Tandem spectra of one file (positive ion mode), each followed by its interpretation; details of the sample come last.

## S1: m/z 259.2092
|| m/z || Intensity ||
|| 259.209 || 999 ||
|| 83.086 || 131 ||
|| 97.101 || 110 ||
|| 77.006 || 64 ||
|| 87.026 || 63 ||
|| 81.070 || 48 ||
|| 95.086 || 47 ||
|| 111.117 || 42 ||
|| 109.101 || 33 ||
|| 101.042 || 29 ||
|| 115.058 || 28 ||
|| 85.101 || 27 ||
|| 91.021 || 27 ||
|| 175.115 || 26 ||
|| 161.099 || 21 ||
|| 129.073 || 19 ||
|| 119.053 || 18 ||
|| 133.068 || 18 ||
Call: Ion C15H31OS+, likely [M+H]+ of C15H30OS; structure open. Confidence 0.92. Observed at 640 s.
Peak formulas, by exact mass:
- 259.209 C15H31OS+ (precursor)
- 175.115 C9H19OS+
- 161.099 C8H17OS+
- 133.068 C6H13OS+
- 129.073 C7H13S+
- 119.053 C5H11OS+
- 115.058 C6H11S+
- 111.117 C8H15+
- 109.101 C8H13+
- 101.042 C5H9S+
- 97.101 C7H13+
- 95.086 C7H11+
- 91.021 C3H7OS+
- 87.026 C4H7S+
- 85.101 C6H13+
- 83.086 C6H11+
- 81.070 C6H9+
- 77.006 C2H5OS+

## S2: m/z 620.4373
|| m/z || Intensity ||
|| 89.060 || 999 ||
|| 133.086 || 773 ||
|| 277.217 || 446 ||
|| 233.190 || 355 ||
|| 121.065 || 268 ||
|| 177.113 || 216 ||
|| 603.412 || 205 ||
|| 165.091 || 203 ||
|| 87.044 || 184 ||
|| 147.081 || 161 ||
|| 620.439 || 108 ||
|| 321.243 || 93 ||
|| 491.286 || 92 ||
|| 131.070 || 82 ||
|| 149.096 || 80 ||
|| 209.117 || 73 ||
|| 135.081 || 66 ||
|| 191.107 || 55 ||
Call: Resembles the [M+NH4]+ spectrum of Nonoxynol-9 (CCCCCCCCCc1ccc(OCCOCCOCCOCCOCCOCCOCCOCCOCCO)cc1, m/z 634.4525); the precursor differs by -CH2. So [M+NH4]+ of C32H58O10. Probably one CH2 fewer (demethylated form or lower homolog); the site is not known. The formula is firmer than the structure. Observed at 640 s.
Peak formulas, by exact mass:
- 620.439 C32H62NO10+ (precursor)
- 603.412 C32H59O10+
- 491.286 C24H43O10+
- 321.243 C20H33O3+
- 277.217 C18H29O2+
- 233.190 C16H25O+
- 209.117 C12H17O3+
- 191.107 C12H15O2+
- 177.113 C8H17O4+
- 165.091 C10H13O2+
- 149.096 C10H13O+
- 147.081 C10H11O+
- 135.081 C9H11O+
- 133.086 C6H13O3+
- 131.070 C6H11O3+
- 121.065 C8H9O+
- 89.060 C4H9O2+
- 87.044 C4H7O2+

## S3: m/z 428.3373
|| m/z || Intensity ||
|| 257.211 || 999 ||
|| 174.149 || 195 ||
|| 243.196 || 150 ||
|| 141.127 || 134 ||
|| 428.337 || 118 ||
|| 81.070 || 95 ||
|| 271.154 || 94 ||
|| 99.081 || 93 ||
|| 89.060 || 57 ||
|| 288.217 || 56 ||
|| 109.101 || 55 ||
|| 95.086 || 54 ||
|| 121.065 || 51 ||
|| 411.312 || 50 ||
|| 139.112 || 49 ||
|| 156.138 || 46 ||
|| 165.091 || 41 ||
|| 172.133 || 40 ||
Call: Tentative composition C24H46NO5+. Confidence 0.82. Observed at 648 s.
Peak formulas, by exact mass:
- 428.337 C24H46NO5+ (precursor)
- 288.217 C15H30NO4+
- 271.154 C14H23O5+
- 257.211 C15H29O3+
- 243.196 C14H27O3+
- 174.149 C9H20NO2+
- 165.091 C10H13O2+
- 156.138 C9H18NO+
- 141.127 C9H17O+
- 139.112 C9H15O+
- 121.065 C8H9O+
- 109.101 C8H13+
- 99.081 C6H11O+
- 95.086 C7H11+
- 81.070 C6H9+

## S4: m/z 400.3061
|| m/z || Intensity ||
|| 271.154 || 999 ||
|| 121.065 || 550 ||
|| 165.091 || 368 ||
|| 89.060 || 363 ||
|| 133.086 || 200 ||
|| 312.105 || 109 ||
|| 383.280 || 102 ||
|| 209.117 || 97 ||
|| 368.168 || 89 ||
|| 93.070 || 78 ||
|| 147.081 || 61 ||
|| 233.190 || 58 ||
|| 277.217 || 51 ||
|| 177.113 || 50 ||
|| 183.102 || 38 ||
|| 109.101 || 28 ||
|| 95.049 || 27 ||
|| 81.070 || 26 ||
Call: Composition C22H42NO5+; not identified further. Confidence 1.00. Observed at 650 s.
Peak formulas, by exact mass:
- 383.280 C22H39O5+
- 271.154 C14H23O5+
- 209.117 C12H17O3+
- 165.091 C10H13O2+
- 147.081 C10H11O+
- 121.065 C8H9O+
- 93.070 C7H9+

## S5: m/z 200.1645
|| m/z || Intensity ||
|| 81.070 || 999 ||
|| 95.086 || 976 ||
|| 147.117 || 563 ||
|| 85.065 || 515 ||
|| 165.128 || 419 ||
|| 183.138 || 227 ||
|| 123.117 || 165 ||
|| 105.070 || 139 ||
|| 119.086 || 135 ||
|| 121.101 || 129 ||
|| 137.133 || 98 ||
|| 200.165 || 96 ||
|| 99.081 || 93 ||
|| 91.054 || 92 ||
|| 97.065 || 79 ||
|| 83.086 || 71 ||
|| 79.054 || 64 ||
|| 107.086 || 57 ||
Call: Composition C11H22NO2+; not identified further. Confidence 0.96. Observed at 652 s.
Peak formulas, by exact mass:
- 200.165 C11H22NO2+ (precursor)
- 183.138 C11H19O2+
- 165.128 C11H17O+
- 147.117 C11H15+
- 137.133 C10H17+
- 123.117 C9H15+
- 121.101 C9H13+
- 119.086 C9H11+
- 107.086 C8H11+
- 105.070 C8H9+
- 99.081 C6H11O+
- 97.065 C6H9O+
- 95.086 C7H11+
- 91.054 C7H7+
- 85.065 C5H9O+
- 83.086 C6H11+
- 81.070 C6H9+
- 79.054 C6H7+

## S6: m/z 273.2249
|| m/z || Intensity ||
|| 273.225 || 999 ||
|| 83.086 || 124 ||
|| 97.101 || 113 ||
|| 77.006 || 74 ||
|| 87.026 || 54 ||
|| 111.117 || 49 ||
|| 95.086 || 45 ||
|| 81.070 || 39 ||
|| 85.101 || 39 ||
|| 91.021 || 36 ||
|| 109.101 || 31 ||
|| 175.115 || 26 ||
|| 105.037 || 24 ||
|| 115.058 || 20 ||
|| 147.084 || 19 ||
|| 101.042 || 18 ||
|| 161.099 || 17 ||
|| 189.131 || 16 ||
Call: Ion C16H33OS+, likely [M+H]+ of C16H32OS; structure open. Confidence 0.90. Observed at 653 s.
Peak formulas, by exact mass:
- 273.225 C16H33OS+ (precursor)
- 189.131 C10H21OS+
- 175.115 C9H19OS+
- 161.099 C8H17OS+
- 147.084 C7H15OS+
- 115.058 C6H11S+
- 111.117 C8H15+
- 109.101 C8H13+
- 105.037 C4H9OS+
- 101.042 C5H9S+
- 97.101 C7H13+
- 95.086 C7H11+
- 91.021 C3H7OS+
- 87.026 C4H7S+
- 85.101 C6H13+
- 83.086 C6H11+
- 81.070 C6H9+
- 77.006 C2H5OS+

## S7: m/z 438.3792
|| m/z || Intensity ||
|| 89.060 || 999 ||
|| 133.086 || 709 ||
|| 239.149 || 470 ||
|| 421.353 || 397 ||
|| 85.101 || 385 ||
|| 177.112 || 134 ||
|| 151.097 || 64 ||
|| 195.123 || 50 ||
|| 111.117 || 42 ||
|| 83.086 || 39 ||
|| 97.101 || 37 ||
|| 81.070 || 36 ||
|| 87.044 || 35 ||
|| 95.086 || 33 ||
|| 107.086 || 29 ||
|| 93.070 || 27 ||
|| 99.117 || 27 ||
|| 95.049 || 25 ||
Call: Ion C23H52NO6+, likely [M+NH4]+ of C23H48O6; structure open. Confidence 0.97. Observed at 654 s.
Peak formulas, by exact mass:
- 421.353 C23H49O6+
- 239.149 C10H23O6+
- 195.123 C8H19O5+
- 151.097 C6H15O4+
- 111.117 C8H15+
- 85.101 C6H13+
Chance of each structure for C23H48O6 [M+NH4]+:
- 2-[2-[2-[2-(2-tridecoxyethoxy)ethoxy]ethoxy]ethoxy]ethanol, CCCCCCCCCCCCCOCCOCCOCCOCCOCCO 0.30
- other 0.70

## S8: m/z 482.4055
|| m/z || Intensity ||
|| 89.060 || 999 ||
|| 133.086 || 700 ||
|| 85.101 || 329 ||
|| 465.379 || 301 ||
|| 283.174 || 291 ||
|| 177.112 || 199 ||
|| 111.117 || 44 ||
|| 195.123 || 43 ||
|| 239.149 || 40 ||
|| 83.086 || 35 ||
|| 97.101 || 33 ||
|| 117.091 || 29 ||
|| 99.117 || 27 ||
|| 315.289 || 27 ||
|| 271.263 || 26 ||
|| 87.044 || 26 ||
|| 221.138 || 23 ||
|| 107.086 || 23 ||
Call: Ion C25H56NO7+, likely [M+NH4]+ of C25H52O7; structure open. Likely class: Organooxygen compounds. Confidence 0.99. Observed at 655 s.
Peak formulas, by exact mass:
- 465.379 C25H53O7+
- 195.123 C8H19O5+
- 111.117 C8H15+
- 85.101 C6H13+
Chance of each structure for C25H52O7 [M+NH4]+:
- CCCCCCCCCCCCCOCCOCCOCCOCCOCCOCCO 0.30
- CC(C)CCCCCCCCCCOCCOCCOCCOCCOCCOCCO 0.09
- other 0.61

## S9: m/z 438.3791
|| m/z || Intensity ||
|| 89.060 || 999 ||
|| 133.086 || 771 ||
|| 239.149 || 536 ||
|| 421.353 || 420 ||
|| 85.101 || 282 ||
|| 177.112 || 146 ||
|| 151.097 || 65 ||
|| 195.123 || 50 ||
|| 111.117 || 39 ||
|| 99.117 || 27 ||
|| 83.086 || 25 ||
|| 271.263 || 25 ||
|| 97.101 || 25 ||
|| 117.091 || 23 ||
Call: Ion C23H52NO6+, likely [M+NH4]+ of C23H48O6; structure open. Likely class: Organooxygen compounds. Confidence 0.99. Observed at 660 s.
Peak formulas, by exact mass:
- 421.353 C23H49O6+
- 239.149 C10H23O6+
- 195.123 C8H19O5+
- 151.097 C6H15O4+
- 85.101 C6H13+
Chance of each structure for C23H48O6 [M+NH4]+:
- 2-[2-[2-[2-(2-tridecoxyethoxy)ethoxy]ethoxy]ethoxy]ethanol, CCCCCCCCCCCCCOCCOCCOCCOCCOCCO 0.30
- other 0.70

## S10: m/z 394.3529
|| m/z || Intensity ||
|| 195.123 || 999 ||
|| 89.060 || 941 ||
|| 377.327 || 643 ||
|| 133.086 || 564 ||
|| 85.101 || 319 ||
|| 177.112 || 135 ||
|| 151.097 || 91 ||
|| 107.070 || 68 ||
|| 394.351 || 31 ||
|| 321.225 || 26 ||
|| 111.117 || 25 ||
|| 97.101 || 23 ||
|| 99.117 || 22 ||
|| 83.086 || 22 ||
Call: Ion C21H48NO5+, likely [M+NH4]+ of C21H44O5; structure open. Likely class: Organooxygen compounds. Confidence 0.94. Observed at 661 s.
Peak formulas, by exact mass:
- 394.351 C21H48NO5+ (precursor)
- 377.327 C21H45O5+
- 195.123 C8H19O5+
- 151.097 C6H15O4+
- 107.070 C4H11O3+
- 85.101 C6H13+
Chance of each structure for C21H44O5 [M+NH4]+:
- 2-[2-[2-(2-tridecoxyethoxy)ethoxy]ethoxy]ethanol, CCCCCCCCCCCCCOCCOCCOCCOCCO 0.13
- 2-[2-[2-(2-tridecan-7-yloxyethoxy)ethoxy]ethoxy]ethanol, CCCCCCC(CCCCCC)OCCOCCOCCOCCO 0.06
- CCCCCCCCCCCC(C)OCCOCCOCCOCCO (in silico) 0.04
- other 0.77

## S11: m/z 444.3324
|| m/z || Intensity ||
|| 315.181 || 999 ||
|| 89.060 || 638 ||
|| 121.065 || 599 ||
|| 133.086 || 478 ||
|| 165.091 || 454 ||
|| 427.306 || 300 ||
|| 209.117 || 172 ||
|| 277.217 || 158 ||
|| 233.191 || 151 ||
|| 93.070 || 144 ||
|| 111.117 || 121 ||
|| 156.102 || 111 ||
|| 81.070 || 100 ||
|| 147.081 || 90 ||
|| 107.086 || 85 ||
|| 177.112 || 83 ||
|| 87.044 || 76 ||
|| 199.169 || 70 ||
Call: Composition C24H46NO6+; not identified further. Confidence 1.00. Observed at 664 s.
Peak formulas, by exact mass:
- 427.306 C24H43O6+
- 315.181 C16H27O6+
- 233.191 C16H25O+
- 209.117 C12H17O3+
- 199.169 C12H23O2+
- 165.091 C10H13O2+
- 156.102 C8H14NO2+
- 147.081 C10H11O+
- 121.065 C8H9O+
- 111.117 C8H15+
- 107.086 C8H11+
- 93.070 C7H9+
- 87.044 C4H7O2+
- 81.070 C6H9+

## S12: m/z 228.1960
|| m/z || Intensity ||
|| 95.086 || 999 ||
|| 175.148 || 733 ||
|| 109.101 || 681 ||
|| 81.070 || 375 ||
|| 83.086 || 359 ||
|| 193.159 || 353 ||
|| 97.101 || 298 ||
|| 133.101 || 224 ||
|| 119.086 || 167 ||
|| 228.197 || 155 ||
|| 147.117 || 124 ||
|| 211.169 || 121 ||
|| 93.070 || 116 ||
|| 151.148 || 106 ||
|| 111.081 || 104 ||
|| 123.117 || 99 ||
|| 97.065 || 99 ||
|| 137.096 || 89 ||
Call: Composition C13H26NO2+; not identified further. Confidence 1.00. Observed at 666 s.
Peak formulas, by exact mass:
- 228.197 C13H26NO2+ (precursor)
- 211.169 C13H23O2+
- 193.159 C13H21O+
- 175.148 C13H19+
- 151.148 C11H19+
- 147.117 C11H15+
- 133.101 C10H13+
- 123.117 C9H15+
- 119.086 C9H11+
- 111.081 C7H11O+
- 109.101 C8H13+
- 97.101 C7H13+
- 97.065 C6H9O+
- 95.086 C7H11+
- 93.070 C7H9+
- 83.086 C6H11+
- 81.070 C6H9+

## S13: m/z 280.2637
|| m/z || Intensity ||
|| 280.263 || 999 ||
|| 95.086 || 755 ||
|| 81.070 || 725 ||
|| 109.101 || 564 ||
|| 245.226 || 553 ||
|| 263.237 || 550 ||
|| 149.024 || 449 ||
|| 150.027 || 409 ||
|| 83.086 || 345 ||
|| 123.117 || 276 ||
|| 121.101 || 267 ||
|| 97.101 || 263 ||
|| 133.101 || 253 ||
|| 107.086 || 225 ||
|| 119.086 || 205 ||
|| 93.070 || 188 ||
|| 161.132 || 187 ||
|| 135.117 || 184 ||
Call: Composition C18H34NO+; not identified further. Confidence 0.99. Observed at 667 s.
Peak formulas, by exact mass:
- 280.263 C18H34NO+ (precursor)
- 263.237 C18H31O+
- 245.226 C18H29+
- 135.117 C10H15+
- 133.101 C10H13+
- 123.117 C9H15+
- 121.101 C9H13+
- 119.086 C9H11+
- 109.101 C8H13+
- 107.086 C8H11+
- 97.101 C7H13+
- 95.086 C7H11+
- 93.070 C7H9+
- 83.086 C6H11+
- 81.070 C6H9+

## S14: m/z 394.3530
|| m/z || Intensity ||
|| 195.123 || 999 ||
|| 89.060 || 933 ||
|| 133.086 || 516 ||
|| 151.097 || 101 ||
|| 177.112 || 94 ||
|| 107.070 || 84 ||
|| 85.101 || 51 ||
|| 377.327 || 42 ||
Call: Ion C21H48NO5+, likely [M+NH4]+ of C21H44O5; structure open. Likely class: Organooxygen compounds. Confidence 0.98. Observed at 669 s.
Peak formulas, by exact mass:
- 377.327 C21H45O5+
- 195.123 C8H19O5+
- 151.097 C6H15O4+
- 107.070 C4H11O3+
- 85.101 C6H13+
Chance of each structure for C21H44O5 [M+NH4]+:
- 2-[2-[2-(2-tridecoxyethoxy)ethoxy]ethoxy]ethanol, CCCCCCCCCCCCCOCCOCCOCCOCCO 0.13
- 2-[2-[2-(2-tridecan-7-yloxyethoxy)ethoxy]ethoxy]ethanol, CCCCCCC(CCCCCC)OCCOCCOCCOCCO 0.06
- CCCCCCCCCCCC(C)OCCOCCOCCOCCO (in silico) 0.04
- other 0.77

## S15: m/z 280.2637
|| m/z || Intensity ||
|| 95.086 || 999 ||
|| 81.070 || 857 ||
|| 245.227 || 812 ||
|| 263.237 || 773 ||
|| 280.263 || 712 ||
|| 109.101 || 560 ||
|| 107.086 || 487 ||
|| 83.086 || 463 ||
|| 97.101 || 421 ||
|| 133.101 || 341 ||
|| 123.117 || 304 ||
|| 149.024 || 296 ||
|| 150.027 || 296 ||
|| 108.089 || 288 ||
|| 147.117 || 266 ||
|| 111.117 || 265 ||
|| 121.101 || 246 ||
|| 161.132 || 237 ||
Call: Composition C18H34NO+; not identified further. Confidence 0.99. Observed at 673 s.
Peak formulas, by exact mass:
- 280.263 C18H34NO+ (precursor)
- 263.237 C18H31O+
- 245.227 C18H29+
- 147.117 C11H15+
- 133.101 C10H13+
- 123.117 C9H15+
- 121.101 C9H13+
- 111.117 C8H15+
- 109.101 C8H13+
- 107.086 C8H11+
- 97.101 C7H13+
- 95.086 C7H11+
- 83.086 C6H11+
- 81.070 C6H9+

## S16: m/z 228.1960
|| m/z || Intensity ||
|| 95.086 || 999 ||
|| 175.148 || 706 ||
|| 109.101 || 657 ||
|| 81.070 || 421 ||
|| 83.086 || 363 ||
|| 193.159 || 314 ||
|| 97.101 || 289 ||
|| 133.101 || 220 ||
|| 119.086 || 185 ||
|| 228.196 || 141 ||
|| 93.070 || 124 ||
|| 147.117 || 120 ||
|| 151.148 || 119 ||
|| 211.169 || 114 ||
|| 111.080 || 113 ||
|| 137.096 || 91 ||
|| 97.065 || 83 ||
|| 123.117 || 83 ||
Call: Composition C13H26NO2+; not identified further. Likely class: Fatty Acyls. Confidence 1.00. Observed at 677 s.
Peak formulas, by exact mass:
- 228.196 C13H26NO2+ (precursor)
- 211.169 C13H23O2+
- 193.159 C13H21O+
- 175.148 C13H19+
- 151.148 C11H19+
- 147.117 C11H15+
- 133.101 C10H13+
- 123.117 C9H15+
- 119.086 C9H11+
- 111.080 C7H11O+
- 109.101 C8H13+
- 97.101 C7H13+
- 97.065 C6H9O+
- 95.086 C7H11+
- 93.070 C7H9+
- 83.086 C6H11+
- 81.070 C6H9+

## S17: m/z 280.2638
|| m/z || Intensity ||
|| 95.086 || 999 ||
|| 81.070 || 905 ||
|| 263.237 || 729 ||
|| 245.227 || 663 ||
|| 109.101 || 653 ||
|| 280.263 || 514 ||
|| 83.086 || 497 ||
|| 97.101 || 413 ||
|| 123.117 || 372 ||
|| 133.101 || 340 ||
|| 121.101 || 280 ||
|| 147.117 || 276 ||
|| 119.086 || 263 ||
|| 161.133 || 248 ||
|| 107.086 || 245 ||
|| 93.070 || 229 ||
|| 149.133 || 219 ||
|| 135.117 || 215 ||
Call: Composition C18H34NO+; not identified further. Confidence 0.99. Observed at 680 s.
Peak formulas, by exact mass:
- 280.263 C18H34NO+ (precursor)
- 263.237 C18H31O+
- 245.227 C18H29+
- 149.133 C11H17+
- 147.117 C11H15+
- 135.117 C10H15+
- 133.101 C10H13+
- 123.117 C9H15+
- 121.101 C9H13+
- 119.086 C9H11+
- 109.101 C8H13+
- 107.086 C8H11+
- 97.101 C7H13+
- 95.086 C7H11+
- 93.070 C7H9+
- 83.086 C6H11+
- 81.070 C6H9+

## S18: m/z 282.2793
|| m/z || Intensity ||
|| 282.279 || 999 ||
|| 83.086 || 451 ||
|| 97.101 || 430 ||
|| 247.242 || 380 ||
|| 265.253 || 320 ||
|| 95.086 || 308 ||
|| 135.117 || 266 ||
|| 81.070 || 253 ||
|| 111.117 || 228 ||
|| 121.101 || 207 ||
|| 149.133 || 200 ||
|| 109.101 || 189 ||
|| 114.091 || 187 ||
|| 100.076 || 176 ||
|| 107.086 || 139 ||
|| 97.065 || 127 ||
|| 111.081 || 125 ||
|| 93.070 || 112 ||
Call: Composition C18H36NO+; not identified further. Confidence 1.00. Observed at 682 s.
Peak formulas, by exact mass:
- 282.279 C18H36NO+ (precursor)
- 265.253 C18H33O+
- 247.242 C18H31+
- 149.133 C11H17+
- 135.117 C10H15+
- 121.101 C9H13+
- 114.091 C6H12NO+
- 111.117 C8H15+
- 111.081 C7H11O+
- 109.101 C8H13+
- 107.086 C8H11+
- 100.076 C5H10NO+
- 97.101 C7H13+
- 97.065 C6H9O+
- 95.086 C7H11+
- 93.070 C7H9+
- 83.086 C6H11+
- 81.070 C6H9+

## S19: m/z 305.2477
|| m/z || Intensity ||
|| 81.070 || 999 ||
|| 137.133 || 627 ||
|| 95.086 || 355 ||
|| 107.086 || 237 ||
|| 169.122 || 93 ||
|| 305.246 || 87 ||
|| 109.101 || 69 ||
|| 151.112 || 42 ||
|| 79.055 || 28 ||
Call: Ion C20H33O2+, likely [M+H]+ of C20H32O2; structure open. Likely class: Prenol lipids. Confidence 0.87. Observed at 686 s.
Peak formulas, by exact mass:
- 305.246 C20H33O2+ (precursor)
- 169.122 C10H17O2+
- 151.112 C10H15O+
- 137.133 C10H17+
- 109.101 C8H13+
- 107.086 C8H11+
- 95.086 C7H11+
- 81.070 C6H9+
Chance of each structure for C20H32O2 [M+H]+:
- C=CCC12CCCC1(OC1CC3CCC1(C)C3(C)C)OCC2 0.08
- CC1=CCC(CCOC(=O)CC2CC=C(C)C2(C)C)C1(C)C 0.04
- CC(C)=CC1C(C(=O)OC2CC3CCC2(C)C3(C)C)C1(C)C 0.04
- CC1(C)C2CCC(C2)C1C(=O)OC1CC2CCC1(C)C2(C)C 0.03
- other 0.81

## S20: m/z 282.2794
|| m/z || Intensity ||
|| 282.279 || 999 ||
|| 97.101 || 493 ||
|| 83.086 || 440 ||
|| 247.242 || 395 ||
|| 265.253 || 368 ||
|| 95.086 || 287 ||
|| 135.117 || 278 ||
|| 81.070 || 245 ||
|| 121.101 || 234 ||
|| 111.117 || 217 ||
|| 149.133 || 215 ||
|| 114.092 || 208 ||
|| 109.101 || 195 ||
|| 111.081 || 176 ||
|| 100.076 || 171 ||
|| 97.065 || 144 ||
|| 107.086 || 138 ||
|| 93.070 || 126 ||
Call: Lipid FA 18:1 amide (C18H35NO, [M+H]+), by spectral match. Compound class: fatty acid amide. Observed at 688 s.
Peak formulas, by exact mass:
- 282.279 C18H36NO+ (precursor)
- 265.253 C18H33O+
- 247.242 C18H31+
- 149.133 C11H17+
- 135.117 C10H15+
- 121.101 C9H13+
- 114.092 C6H12NO+
- 111.117 C8H15+
- 111.081 C7H11O+
- 109.101 C8H13+
- 107.086 C8H11+
- 100.076 C5H10NO+
- 97.101 C7H13+
- 97.065 C6H9O+
- 95.086 C7H11+
- 93.070 C7H9+
- 83.086 C6H11+
- 81.070 C6H9+

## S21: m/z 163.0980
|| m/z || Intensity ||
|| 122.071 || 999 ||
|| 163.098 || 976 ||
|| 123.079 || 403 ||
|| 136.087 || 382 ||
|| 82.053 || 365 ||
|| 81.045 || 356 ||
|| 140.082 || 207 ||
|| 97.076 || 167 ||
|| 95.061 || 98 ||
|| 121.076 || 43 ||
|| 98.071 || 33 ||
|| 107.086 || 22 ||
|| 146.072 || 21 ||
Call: Composition C8H11N4+; not identified further. Confidence 1.00. Observed at 693 s.
Peak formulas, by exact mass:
- 163.098 C8H11N4+ (precursor)
- 136.087 C7H10N3+
- 123.079 C6H9N3+•
- 122.071 C6H8N3+
- 121.076 C7H9N2+
- 97.076 C5H9N2+
- 95.061 C5H7N2+
- 81.045 C4H5N2+

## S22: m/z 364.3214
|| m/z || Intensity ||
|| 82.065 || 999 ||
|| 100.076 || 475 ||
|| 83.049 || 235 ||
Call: Composition C23H42NO2+; not identified further. Confidence 0.99. Observed at 693 s.
Peak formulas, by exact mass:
- 100.076 C5H10NO+
- 83.049 C5H7O+
- 82.065 C5H8N+

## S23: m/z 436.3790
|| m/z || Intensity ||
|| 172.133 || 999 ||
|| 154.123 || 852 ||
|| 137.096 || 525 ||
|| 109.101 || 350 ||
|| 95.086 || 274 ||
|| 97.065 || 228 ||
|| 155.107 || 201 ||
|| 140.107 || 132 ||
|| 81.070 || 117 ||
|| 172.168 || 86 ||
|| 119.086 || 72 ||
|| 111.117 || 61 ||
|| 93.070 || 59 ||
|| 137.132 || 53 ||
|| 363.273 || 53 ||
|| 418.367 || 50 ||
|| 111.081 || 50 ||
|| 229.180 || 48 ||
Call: Ion C27H50NO3+, likely [M+H]+ of C27H49NO3; structure open. Confidence 0.88. Observed at 697 s.
Peak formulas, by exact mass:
- 418.367 C27H48NO2+
- 229.180 C13H25O3+
- 172.133 C9H18NO2+
- 155.107 C9H15O2+
- 154.123 C9H16NO+
- 140.107 C8H14NO+
- 137.132 C10H17+
- 137.096 C9H13O+
- 119.086 C9H11+
- 111.117 C8H15+
- 111.081 C7H11O+
- 109.101 C8H13+
- 97.065 C6H9O+
- 95.086 C7H11+
- 93.070 C7H9+
- 81.070 C6H9+

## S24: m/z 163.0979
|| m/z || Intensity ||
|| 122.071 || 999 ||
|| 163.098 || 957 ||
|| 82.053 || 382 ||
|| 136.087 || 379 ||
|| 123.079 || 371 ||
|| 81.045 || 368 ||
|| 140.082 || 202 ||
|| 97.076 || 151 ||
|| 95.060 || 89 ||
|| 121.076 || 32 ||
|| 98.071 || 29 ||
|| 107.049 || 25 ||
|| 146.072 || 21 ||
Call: Composition C8H11N4+; not identified further. Confidence 1.00. Observed at 699 s.
Peak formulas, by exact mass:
- 163.098 C8H11N4+ (precursor)
- 136.087 C7H10N3+
- 123.079 C6H9N3+•
- 122.071 C6H8N3+
- 97.076 C5H9N2+
- 95.060 C5H7N2+
- 81.045 C4H5N2+

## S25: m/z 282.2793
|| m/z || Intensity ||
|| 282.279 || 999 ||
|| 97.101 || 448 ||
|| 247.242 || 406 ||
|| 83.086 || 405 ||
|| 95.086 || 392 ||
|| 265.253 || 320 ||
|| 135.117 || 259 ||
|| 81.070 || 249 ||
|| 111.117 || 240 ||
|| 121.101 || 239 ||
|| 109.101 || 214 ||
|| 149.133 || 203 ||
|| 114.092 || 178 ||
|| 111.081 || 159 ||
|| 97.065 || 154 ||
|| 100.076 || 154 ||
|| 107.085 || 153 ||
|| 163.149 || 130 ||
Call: Composition C18H36NO+; not identified further. Confidence 1.00. Observed at 700 s.
Peak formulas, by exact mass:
- 282.279 C18H36NO+ (precursor)
- 265.253 C18H33O+
- 247.242 C18H31+
- 149.133 C11H17+
- 135.117 C10H15+
- 121.101 C9H13+
- 114.092 C6H12NO+
- 111.117 C8H15+
- 111.081 C7H11O+
- 109.101 C8H13+
- 107.085 C8H11+
- 100.076 C5H10NO+
- 97.101 C7H13+
- 97.065 C6H9O+
- 95.086 C7H11+
- 83.086 C6H11+
- 81.070 C6H9+

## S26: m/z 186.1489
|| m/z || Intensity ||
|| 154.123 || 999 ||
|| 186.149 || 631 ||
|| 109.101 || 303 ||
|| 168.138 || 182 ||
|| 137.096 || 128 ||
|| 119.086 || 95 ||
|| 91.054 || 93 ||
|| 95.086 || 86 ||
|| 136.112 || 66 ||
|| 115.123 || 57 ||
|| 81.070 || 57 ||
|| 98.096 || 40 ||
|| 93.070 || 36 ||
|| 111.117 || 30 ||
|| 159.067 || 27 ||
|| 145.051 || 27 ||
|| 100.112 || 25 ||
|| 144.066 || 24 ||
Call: Composition C10H20NO2+; not identified further. Confidence 1.00. Observed at 702 s.
Peak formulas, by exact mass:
- 186.149 C10H20NO2+ (precursor)
- 168.138 C10H18NO+
- 154.123 C9H16NO+
- 137.096 C9H13O+
- 136.112 C9H14N+
- 119.086 C9H11+
- 109.101 C8H13+
- 95.086 C7H11+
- 91.054 C7H7+
- 81.070 C6H9+

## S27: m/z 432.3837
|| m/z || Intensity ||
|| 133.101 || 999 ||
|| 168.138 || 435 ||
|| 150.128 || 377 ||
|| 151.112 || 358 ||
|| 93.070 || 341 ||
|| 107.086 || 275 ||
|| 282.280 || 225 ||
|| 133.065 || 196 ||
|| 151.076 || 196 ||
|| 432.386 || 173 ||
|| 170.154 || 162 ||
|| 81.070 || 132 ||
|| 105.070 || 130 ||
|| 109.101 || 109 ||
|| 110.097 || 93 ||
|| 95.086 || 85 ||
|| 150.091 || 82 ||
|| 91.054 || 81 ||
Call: Composition C28H50NO2+; not identified further. Confidence 1.00. Observed at 703 s.
Peak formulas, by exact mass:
- 432.386 C28H50NO2+ (precursor)
- 282.280 C18H36NO+
- 170.154 C10H20NO+
- 168.138 C10H18NO+
- 151.112 C10H15O+
- 151.076 C9H11O2+
- 150.128 C10H16N+
- 150.091 C9H12NO+
- 133.101 C10H13+
- 133.065 C9H9O+
- 110.097 C7H12N+
- 109.101 C8H13+
- 107.086 C8H11+
- 105.070 C8H9+
- 95.086 C7H11+
- 93.070 C7H9+
- 91.054 C7H7+
- 81.070 C6H9+

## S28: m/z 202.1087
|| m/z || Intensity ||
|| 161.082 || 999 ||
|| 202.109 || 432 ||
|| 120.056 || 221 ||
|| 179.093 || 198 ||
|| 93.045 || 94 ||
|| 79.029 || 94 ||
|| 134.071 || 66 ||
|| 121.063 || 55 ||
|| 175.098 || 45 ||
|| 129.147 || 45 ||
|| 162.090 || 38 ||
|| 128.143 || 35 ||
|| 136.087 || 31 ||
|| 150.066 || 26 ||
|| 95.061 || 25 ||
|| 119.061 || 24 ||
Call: Composition C10H12N5+; not identified further. Confidence 0.99. Observed at 703 s.
Peak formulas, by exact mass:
- 202.109 C10H12N5+ (precursor)
- 175.098 C9H11N4+
- 161.082 C8H9N4+
- 134.071 C7H8N3+
- 120.056 C6H6N3+
- 93.045 C5H5N2+
- 79.029 C4H3N2+

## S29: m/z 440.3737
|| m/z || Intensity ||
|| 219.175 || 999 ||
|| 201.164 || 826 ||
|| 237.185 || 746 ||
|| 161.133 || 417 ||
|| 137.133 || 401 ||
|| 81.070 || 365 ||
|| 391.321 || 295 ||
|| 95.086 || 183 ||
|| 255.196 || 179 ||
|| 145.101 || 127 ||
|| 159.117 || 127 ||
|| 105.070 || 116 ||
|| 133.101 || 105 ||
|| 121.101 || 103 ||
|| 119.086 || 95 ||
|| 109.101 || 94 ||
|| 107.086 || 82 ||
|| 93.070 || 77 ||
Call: Composition C26H50NO4+; not identified further. Confidence 0.91. Observed at 705 s.
Peak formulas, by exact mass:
- 391.321 C25H43O3+
- 255.196 C15H27O3+
- 237.185 C15H25O2+
- 219.175 C15H23O+
- 201.164 C15H21+
- 161.133 C12H17+
- 159.117 C12H15+
- 145.101 C11H13+
- 137.133 C10H17+
- 133.101 C10H13+
- 121.101 C9H13+
- 119.086 C9H11+
- 109.101 C8H13+
- 107.086 C8H11+
- 105.070 C8H9+
- 95.086 C7H11+
- 93.070 C7H9+
- 81.070 C6H9+

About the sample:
Source given for the study: environmental samples
MS platform: Q Exactive
Preparation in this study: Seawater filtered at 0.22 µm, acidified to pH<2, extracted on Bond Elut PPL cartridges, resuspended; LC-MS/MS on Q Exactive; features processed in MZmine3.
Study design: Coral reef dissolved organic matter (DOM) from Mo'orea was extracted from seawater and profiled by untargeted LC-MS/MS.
Method: Q Exactive LC-MS/MS, PPL extract
Material: seawater DOM (PPL extract)
Setting: coral reef, Mo'orea
Dataset: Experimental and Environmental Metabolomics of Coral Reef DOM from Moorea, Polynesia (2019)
